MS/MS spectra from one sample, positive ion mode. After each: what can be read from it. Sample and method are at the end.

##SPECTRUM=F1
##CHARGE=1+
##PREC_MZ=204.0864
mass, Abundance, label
204.0866, 4, precursor
168.0653, 6, C8H10NO3+ (2 H2O lost)
156.0476, 5, 
144.0652, 15, C6H10NO3+ (C2H4O2 lost)
138.0547, 58, C7H8NO2+ (CH6O3 lost)
126.0548, 100, C6H8NO2+ (C2H6O3 lost)
98.0599, 5, C5H8NO+
96.0442, 5, C5H6NO+
84.0444, 77, C4H6NO+
61.0288, 7, C2H5O2+
ID: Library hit: N-acetylglucosamine; C8H15NO6; [M+H-H2O]+; CC(O)=NC1C(O)OC(CO)C(O)C1O. Stereochemistry is not determined. Retention time: 269 s.

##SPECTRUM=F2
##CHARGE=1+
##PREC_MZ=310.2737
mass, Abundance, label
130.0861, 100, C6H12NO2+
84.0808, 25, C5H10N+
ID: Ion formula C19H36NO2+; adduct and structure open. Confidence 0.98. Retention time: 325 s.

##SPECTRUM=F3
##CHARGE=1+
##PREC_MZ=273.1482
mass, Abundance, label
273.1479, 100, precursor
255.1376, 71, C17H19O2+ (H2O lost)
237.1264, 25, C17H17O+ (2 H2O lost)
227.1430, 58, C16H19O+ (CH2O2 lost)
213.1274, 25, C15H17O+ (C2H4O2 lost)
195.1162, 22, C15H15+ (C2H6O3 lost)
159.1162, 25, C12H15+
131.0853, 39, C10H11+
129.0698, 25, C10H9+
119.0853, 23, C9H11+
117.0697, 34, C9H9+
105.0697, 25, C8H9+
93.0700, 22, C7H9+
91.0542, 24, C7H7+
ID: Ion formula C17H21O3+; adduct and structure open. Confidence 1.00. Retention time: 313 s.

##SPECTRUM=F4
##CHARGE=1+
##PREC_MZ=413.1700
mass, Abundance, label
413.1702, 58, precursor
369.1797, 62, C21H25N2O4+ (CO2 lost)
367.1649, 100, C21H23N2O4+ (CH2O2 lost)
351.1699, 50, C21H23N2O3+ (CH2O3 lost)
349.1528, 15, C21H21N2O3+ (CH2O2 + H2O lost)
341.1860, 23, C20H25N2O3+ (C2O3 lost)
339.1688, 10, C20H23N2O3+ (C2H2O3 lost)
323.1752, 9, C20H23N2O2+ (C2H2O4 lost)
277.1325, 17, C18H17N2O+
260.1267, 12, C15H18NO3+
246.1122, 13, C14H16NO3+
244.0956, 18, C14H14NO3+
232.0966, 21, C13H14NO3+
230.0810, 19, C13H12NO3+
ID: Ion formula C22H25N2O6+; adduct and structure open. Confidence 0.99. Retention time: 298 s.

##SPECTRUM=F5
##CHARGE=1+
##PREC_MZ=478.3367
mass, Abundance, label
478.3381, 51, precursor
460.3270, 19, C24H46NO7+ (H2O lost)
367.3080, 44, 
312.2881, 17, C19H38NO2+
288.2891, 60, C17H38NO2+
270.2791, 100, C17H36NO+
252.2682, 11, C17H34N+
102.0545, 10, C4H8NO2+
97.0282, 10, C5H5O2+
95.0855, 19, C7H11+
85.0284, 14, C4H5O2+
83.0855, 10, C6H11+
81.0699, 10, C6H9+
60.0448, 71, C2H6NO+
ID: Ion formula C24H48NO8+; adduct and structure open. Confidence 0.92. Retention time: 323 s.

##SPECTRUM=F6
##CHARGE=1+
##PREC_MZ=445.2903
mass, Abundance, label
427.2796, 23, C22H39N2O6+ (H2O lost)
409.2691, 13, C22H37N2O5+ (2 H2O lost)
340.2480, 15, C19H34NO4+
312.2531, 20, C18H34NO3+
294.2426, 11, C18H32NO2+
265.2159, 13, C17H29O2+
241.2161, 24, C15H29O2+
163.0711, 7, C5H11N2O4+
145.0606, 100, C5H9N2O3+
135.1166, 7, C10H15+
116.0340, 16, C4H6NO3+
106.0497, 21, C3H8NO3+
100.0392, 6, C4H6NO2+
95.0854, 29, C7H11+
ID: Likely formula C22H40N2O7 ([M+H]+, ion C22H41N2O7+). Confidence 0.98. Retention time: 297 s.

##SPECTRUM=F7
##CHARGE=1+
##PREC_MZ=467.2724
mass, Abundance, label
467.2722, 100, precursor
449.2619, 9, C22H38N2NaO6+ (H2O lost)
405.2732, 4, C21H38N2NaO4+ (CH2O3 lost)
380.2402, 37, C19H35NNaO5+ (C3H5NO2 lost)
362.2302, 12, C19H33NNaO4+
334.2351, 8, C18H33NNaO3+
304.2241, 3, C17H31NNaO2+
263.1980, 20, C15H28NaO2+
227.0628, 2, C7H12N2NaO5+
140.0315, 3, C4H7NNaO3+
128.0315, 7, C3H7NNaO3+
ID: Likely formula C22H40N2O7 ([M+Na]+, ion C22H40N2NaO7+). Likely class: Carboxylic acids and derivatives. Confidence 0.99. Retention time: 297 s.

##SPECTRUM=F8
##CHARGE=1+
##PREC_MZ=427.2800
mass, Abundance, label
427.2800, 10, precursor
409.2691, 12, C22H37N2O5+ (H2O lost)
187.0712, 6, C7H11N2O4+
145.0605, 100, C5H9N2O3+
116.0340, 19, C4H6NO3+
95.0854, 10, C7H11+
ID: Ion formula C22H39N2O6+; adduct and structure open. Likely class: Carboxylic acids and derivatives. Confidence 0.90. Retention time: 298 s.

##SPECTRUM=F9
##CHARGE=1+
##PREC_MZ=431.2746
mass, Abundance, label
413.2640, 27, C21H37N2O6+ (H2O lost)
395.2539, 16, C21H35N2O5+ (2 H2O lost)
326.2328, 20, C18H32NO4+
298.2370, 18, C17H32NO3+
280.2268, 11, C17H30NO2+
269.2110, 10, C16H29O3+
251.2005, 15, C16H27O2+
227.2005, 28, C14H27O2+
145.0606, 100, C5H9N2O3+
116.0341, 13, C4H6NO3+
106.0498, 17, C3H8NO3+
100.1118, 8, C6H14N+
99.0802, 11, C6H11O+
81.0700, 13, C6H9+
ID: Likely formula C21H38N2O7 ([M+H]+, ion C21H39N2O7+). Likely class: Carboxylic acids and derivatives. Confidence 0.98. Retention time: 279 s.

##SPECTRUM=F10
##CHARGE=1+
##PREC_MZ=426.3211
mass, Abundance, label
426.3233, 35, precursor
137.1198, 4, 
130.0861, 100, C6H12NO2+
84.0808, 47, C5H10N+
ID: Ion formula probably C24H44NO5+. Confidence 0.78. Retention time: 307 s.

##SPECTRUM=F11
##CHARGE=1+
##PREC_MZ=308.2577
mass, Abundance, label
308.2582, 100, precursor
290.2475, 11, C19H32NO+ (H2O lost)
182.1537, 22, C11H20NO+
164.1433, 3, C11H18N+
138.1277, 4, C9H16N+
84.0808, 68, C5H10N+
ID: Ion formula C19H34NO2+; adduct and structure open. Confidence 1.00. Retention time: 305 s.

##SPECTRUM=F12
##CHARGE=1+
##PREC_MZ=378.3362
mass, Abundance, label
378.3367, 16, precursor
360.3252, 10, C24H42NO+ (H2O lost)
170.1538, 100, C10H20NO+
142.1589, 5, C9H20N+
102.0912, 64, C5H12NO+
84.0808, 8, C5H10N+
69.0701, 16, C5H9+
ID: Ion formula C24H44NO2+; adduct and structure open. Confidence 0.98. Retention time: 293 s.

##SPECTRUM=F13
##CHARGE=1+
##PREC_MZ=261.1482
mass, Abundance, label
261.1482, 100, precursor
243.1380, 58, C16H19O2+ (H2O lost)
225.1268, 58, C16H17O+ (2 H2O lost)
197.1322, 26, C15H17+ (CH2O2 + H2O lost)
159.0804, 43, C11H11O+
147.0803, 34, C10H11O+
135.0803, 32, C9H11O+
133.1009, 48, C10H13+
131.0854, 30, C10H11+
123.0439, 63, C7H7O2+
121.0647, 73, C8H9O+
97.0647, 52, C6H9O+
93.0698, 36, C7H9+
91.0541, 25, C7H7+
ID: Ion formula C16H21O3+; adduct and structure open. Confidence 1.00. Retention time: 318 s.

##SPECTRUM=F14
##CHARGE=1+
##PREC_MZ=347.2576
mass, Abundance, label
347.2571, 48, precursor
329.2471, 100, C22H33O2+ (H2O lost)
133.1010, 33, C10H13+
131.0853, 42, C10H11+
119.0854, 35, C9H11+
107.0490, 33, C7H7O+
105.0697, 31, C8H9+
95.0854, 36, C7H11+
93.0698, 45, C7H9+
91.0542, 34, C7H7+
81.0699, 48, C6H9+
79.0543, 32, C6H7+
69.0701, 42, C5H9+
67.0545, 35, C5H7+
ID: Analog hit: FA 18:2;O3 | [M+H-2H2O]+ | delta +54.0470 | +C4H6. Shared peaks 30, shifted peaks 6. That gives C22H35O3+. The scaffold is a hypothesis. Retention time: 315 s.

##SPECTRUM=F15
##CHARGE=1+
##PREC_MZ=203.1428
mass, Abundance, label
203.1428, 100, precursor
185.1322, 25, C14H17+ (H2O lost)
175.1480, 17, C13H19+ (CO lost)
175.1116, 12, C12H15O+ (C2H4 lost)
161.0959, 53, C11H13O+ (C3H6 lost)
157.1010, 11, C12H13+ (C2H6O lost)
147.1165, 6, C11H15+ (C3H4O lost)
147.0803, 8, C10H11O+ (C4H8 lost)
145.1010, 7, C11H13+ (C3H6O lost)
143.0854, 13, C11H11+ (C3H8O lost)
133.1009, 11, C10H13+ (C4H6O lost)
119.0854, 11, C9H11+ (C5H8O lost)
105.0698, 6, C8H9+ (C6H10O lost)
93.0699, 9, C7H9+
ID: Ion formula C14H19O+; adduct and structure open. Confidence 1.00. Retention time: 308 s.

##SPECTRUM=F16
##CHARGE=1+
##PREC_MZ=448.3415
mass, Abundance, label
448.3417, 100, precursor
430.3312, 9, C27H44NO3+ (H2O lost)
430.2297, 5, 
320.2585, 11, C20H34NO2+
302.2467, 1, C20H32NO+
300.1275, 2, 
234.1850, 2, C15H24NO+
226.1794, 5, C13H24NO2+
150.1275, 7, C10H16N+
110.0962, 4, C7H12N+
96.0806, 3, C6H10N+
84.0807, 3, C5H10N+
81.0699, 1, C6H9+
69.0702, 1, C5H9+
ID: Ion formula C27H46NO4+; adduct and structure open. Confidence 0.95. Retention time: 318 s.

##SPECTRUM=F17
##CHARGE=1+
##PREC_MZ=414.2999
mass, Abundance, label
396.2894, 100, C26H38NO2+ (H2O lost)
196.0967, 4, C10H14NO3+
96.0807, 15, C6H10N+
93.0698, 7, C7H9+
ID: Ion formula C26H40NO3+; adduct and structure open. Confidence 1.00. Retention time: 307 s.

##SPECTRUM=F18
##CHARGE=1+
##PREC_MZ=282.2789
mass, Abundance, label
282.2787, 100, precursor
264.2687, 22, C18H34N+ (H2O lost)
174.0911, 9, 
174.0780, 2, 
149.1284, 2, 
148.1117, 5, 
123.1163, 3, C9H15+
120.9901, 2, 
107.0491, 8, 
105.0698, 31, C8H9+
98.0961, 3, C6H12N+
95.0856, 5, C7H11+
81.0701, 4, C6H9+
69.0700, 3, C5H9+
ID: Ion formula C18H36NO+; adduct and structure open. Confidence 0.97. Retention time: 278 s.

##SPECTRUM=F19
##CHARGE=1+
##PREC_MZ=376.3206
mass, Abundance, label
376.3207, 100, precursor
308.2579, 62, C19H34NO2+ (C5H8 lost)
290.2479, 4, C19H32NO+ (C5H10O lost)
236.2004, 3, C15H26NO+
69.0701, 10, C5H9+
ID: Ion formula C24H42NO2+; adduct and structure open. Confidence 0.99. Retention time: 270 s.

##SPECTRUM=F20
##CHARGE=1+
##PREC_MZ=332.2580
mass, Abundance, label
332.2580, 100, precursor
290.2475, 11, C19H32NO+ (C2H2O lost)
272.2372, 18, C19H30N+ (C2H4O2 lost)
121.1010, 3, C9H13+
109.1011, 6, C8H13+
107.0854, 3, C8H11+
105.0701, 2, C8H9+
98.0963, 3, C6H12N+
95.0855, 4, C7H11+
93.0698, 4, C7H9+
91.0542, 3, C7H7+
81.0700, 3, C6H9+
79.0542, 3, C6H7+
67.0545, 3, C5H7+
ID: Ion formula C21H34NO2+; adduct and structure open. Confidence 0.99. Retention time: 269 s.

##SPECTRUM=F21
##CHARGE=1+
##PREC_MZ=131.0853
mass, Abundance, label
131.0854, 100, precursor
129.0696, 11, 
116.0619, 14, C9H8+•
115.0540, 4, C9H7+ (CH4 lost)
91.0541, 48, C7H7+ (C3H4 lost)
ID: Ion formula C10H11+; adduct and structure open. Confidence 1.00. Retention time: 265 s.

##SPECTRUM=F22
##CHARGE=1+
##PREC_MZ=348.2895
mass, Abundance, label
348.2892, 100, precursor
330.2781, 6, C22H36NO+ (H2O lost)
280.2266, 3, C17H30NO2+ (C5H8 lost)
219.1739, 6, C15H23O+
198.1485, 6, C11H20NO2+
135.1165, 3, C10H15+
109.1013, 3, C8H13+
105.0697, 3, C8H9+
95.0853, 6, C7H11+
93.0700, 3, C7H9+
81.0699, 17, C6H9+
74.0602, 7, C3H8NO+
69.0701, 14, C5H9+
60.0448, 10, C2H6NO+
ID: Ion formula C22H38NO2+; adduct and structure open. Confidence 1.00. Retention time: 276 s.

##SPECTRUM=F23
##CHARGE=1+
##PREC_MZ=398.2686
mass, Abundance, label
210.1482, 100, C12H20NO2+
187.0967, 50, 
145.1011, 47, C11H13+
141.0907, 74, C8H13O2+
132.1018, 44, C6H14NO2+
119.0854, 46, C9H11+
117.0544, 93, C5H9O3+
116.1067, 51, C6H14NO+
109.0647, 58, C7H9O+
95.0490, 66, C6H7O+
86.0963, 52, C5H12N+
83.0856, 52, C6H11+
82.0653, 48, C5H8N+
81.0699, 43, C6H9+
ID: Ion formula probably C25H36NO3+. Confidence 0.55. Retention time: 277 s.

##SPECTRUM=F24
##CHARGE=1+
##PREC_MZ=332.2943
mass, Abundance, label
332.2940, 100, precursor
314.2835, 5, C22H36N+ (H2O lost)
314.2481, 2, 
250.2160, 8, C16H28NO+ (C6H10 lost)
210.1846, 2, C13H24NO+
204.1740, 8, C14H22N+
178.1589, 4, C12H20N+
109.1011, 3, C8H13+
105.0695, 1, C8H9+
95.0853, 1, C7H11+
93.0697, 2, C7H9+
84.0808, 16, C5H10N+
81.0702, 2, C6H9+
70.0652, 2, C4H8N+
ID: Ion formula C22H38NO+; adduct and structure open. Confidence 0.94. Retention time: 309 s.
Ranked candidates for C22H39NO2 [M+H-H2O]+: CCCCCC(O)C=CC1C(O)CC2C=C(CCCCCNC)CC21 14% | none of these 86%

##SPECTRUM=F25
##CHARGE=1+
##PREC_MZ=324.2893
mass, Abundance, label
324.2893, 100, precursor
306.2789, 30, C20H36NO+ (H2O lost)
288.2683, 12, C20H34N+ (2 H2O lost)
226.2162, 2, C14H28NO+ (C6H10O lost)
208.2056, 2, C14H26N+
202.0845, 2, 
196.1693, 9, C12H22NO+
164.1429, 2, C11H18N+
138.1275, 8, C9H16N+
126.1274, 3, C8H16N+
124.1118, 2, C8H14N+
109.1010, 2, C8H13+
107.0853, 2, C8H11+
67.0544, 1, C5H7+
ID: Likely formula C20H37NO2 ([M+H]+, ion C20H38NO2+). Confidence 0.82. Retention time: 301 s.

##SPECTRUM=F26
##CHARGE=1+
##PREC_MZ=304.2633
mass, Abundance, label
304.2628, 11, precursor
286.2526, 100, C20H32N+ (H2O lost)
164.1432, 7, C11H18N+
161.1323, 17, C12H17+
139.1116, 16, C9H15O+
138.1277, 8, C9H16N+
133.1010, 10, C10H13+
132.1015, 6, 
119.0854, 31, C9H11+
107.0854, 13, C8H11+
105.0698, 22, C8H9+
93.0699, 9, C7H9+
86.0963, 7, C5H12N+
81.0700, 7, C6H9+
ID: Likely formula C20H33NO ([M+H]+, ion C20H34NO+). Confidence 0.73. Retention time: 305 s.

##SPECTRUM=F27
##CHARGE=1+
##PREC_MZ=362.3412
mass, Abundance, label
362.3413, 98, precursor
294.2786, 5, C19H36NO+ (C5H8 lost)
170.1537, 86, C10H20NO+
102.0912, 100, 
84.0807, 12, 
69.0701, 31, C5H9+
ID: Ion formula probably C24H44NO+. Confidence 0.68. Retention time: 328 s.

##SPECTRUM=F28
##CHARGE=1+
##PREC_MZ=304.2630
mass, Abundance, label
304.2631, 100, precursor
286.2516, 7, C20H32N+ (H2O lost)
269.2271, 4, C20H29+ (H2O + NH3 lost)
236.2007, 74, C15H26NO+ (C5H8 lost)
219.1742, 11, C15H23O+ (C5H11N lost)
201.1634, 6, C15H21+
191.1794, 3, C14H23+
177.1638, 4, C13H21+
135.1166, 5, C10H15+
121.1015, 3, C9H13+
107.0854, 4, C8H11+
95.0854, 6, C7H11+
85.0647, 3, C5H9O+
69.0701, 23, C5H9+
ID: Likely formula C20H33NO ([M+H]+, ion C20H34NO+). Confidence 0.74. Retention time: 267 s.

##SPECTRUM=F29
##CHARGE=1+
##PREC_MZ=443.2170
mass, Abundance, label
443.2170, 100, precursor
277.1543, 28, C15H21N2O3+
262.1306, 4, 
222.1124, 5, C12H16NO3+
208.0974, 5, C11H14NO3+
191.0703, 5, C11H11O3+
165.0545, 88, C9H9O3+
161.0596, 7, C10H9O2+
111.0917, 11, C6H11N2+
70.0654, 28, C4H8N+
ID: Ion formula C24H31N2O6+; adduct and structure open. Likely class: Benzodioxoles. Confidence 0.99. Retention time: 272 s.

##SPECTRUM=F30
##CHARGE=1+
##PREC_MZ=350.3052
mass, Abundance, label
350.3048, 62, precursor
252.2316, 4, C16H30NO+ (C6H10O lost)
112.1119, 100, C7H14N+
99.0803, 13, C6H11O+
ID: Ion formula C22H40NO2+; adduct and structure open. Confidence 1.00. Retention time: 286 s.

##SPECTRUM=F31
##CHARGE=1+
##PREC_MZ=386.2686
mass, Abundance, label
386.2686, 100, precursor
175.1480, 17, C13H19+
173.1325, 7, C13H17+
163.0751, 39, C10H11O2+
151.0751, 14, C9H11O2+
133.1008, 8, C10H13+
130.0860, 16, C6H12NO2+
121.1011, 8, C9H13+
119.0854, 10, C9H11+
112.0755, 20, C6H10NO+
93.0697, 5, C7H9+
86.0600, 7, C4H8NO+
74.0601, 10, C3H8NO+
58.0655, 26, C3H8N+
ID: Likely formula C24H35NO3 ([M+H]+, ion C24H36NO3+). Confidence 0.80. Retention time: 286 s.

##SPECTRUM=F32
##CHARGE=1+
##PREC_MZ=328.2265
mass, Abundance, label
328.2266, 100, precursor
310.1918, 4, 
215.1666, 66, C15H21N+•
214.1588, 9, C15H20N+
200.1431, 31, C14H18N+
187.1351, 4, 
ID: Ion formula C21H30NO2+; adduct and structure open. Confidence 0.99. Retention time: 265 s.

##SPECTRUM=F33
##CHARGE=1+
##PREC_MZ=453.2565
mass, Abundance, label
453.2562, 100, precursor
435.2469, 7, C21H36N2NaO6+ (H2O lost)
366.2249, 45, C18H33NNaO5+ (C3H5NO2 lost)
348.2144, 11, C18H31NNaO4+
320.2209, 7, C19H30NO3+
249.1834, 17, 
233.2091, 7, 
232.2056, 7, C16H26N+
163.1312, 5, 
162.1276, 9, C11H16N+
128.0317, 5, C3H7NNaO3+
123.0997, 5, 
122.0964, 12, C8H12N+
105.0696, 10, C8H9+
ID: Likely formula C21H38N2O7 ([M+Na]+, ion C21H38N2NaO7+). This ion alone may not settle the call. Confidence 0.92. Retention time: 279 s.

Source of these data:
Source given for the study: environmental samples
Instrument: Q Exactive
Method: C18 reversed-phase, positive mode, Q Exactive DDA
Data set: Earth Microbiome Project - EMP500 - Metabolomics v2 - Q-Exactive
